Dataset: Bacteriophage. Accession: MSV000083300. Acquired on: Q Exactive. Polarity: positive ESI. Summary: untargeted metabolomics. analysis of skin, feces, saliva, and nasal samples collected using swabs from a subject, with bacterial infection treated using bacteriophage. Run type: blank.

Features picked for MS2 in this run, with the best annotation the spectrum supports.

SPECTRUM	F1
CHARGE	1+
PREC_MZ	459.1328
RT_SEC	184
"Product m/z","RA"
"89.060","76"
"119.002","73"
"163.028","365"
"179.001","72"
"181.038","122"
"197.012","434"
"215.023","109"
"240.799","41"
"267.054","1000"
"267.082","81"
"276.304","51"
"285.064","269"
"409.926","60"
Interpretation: Unknown.

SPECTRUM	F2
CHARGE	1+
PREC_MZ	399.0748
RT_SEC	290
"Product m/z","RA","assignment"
"56.965","39",""
"77.032","30",""
"84.960","47",""
"94.971","31",""
"105.033","241","C7H5O+"
"149.060","939","C9H9O2+"
"160.992","42","CH5O9+"
"175.053","31",""
"179.002","158","C5H7O5S+"
"197.012","1000","C5H9O6S+"
"215.023","399","C5H11O7S+ (C12H8O2 lost)"
"241.038","33",""
"267.054","374","C9H15O7S+ (C8H4O2 lost)"
"279.258","34",""
"285.065","116",""
"310.690","31",""
"371.080","270","C16H19O8S+ (CO lost)"
"399.076","649","C17H19O9S+ precursor"
Interpretation: The ion is best explained as C17H19O9S+.
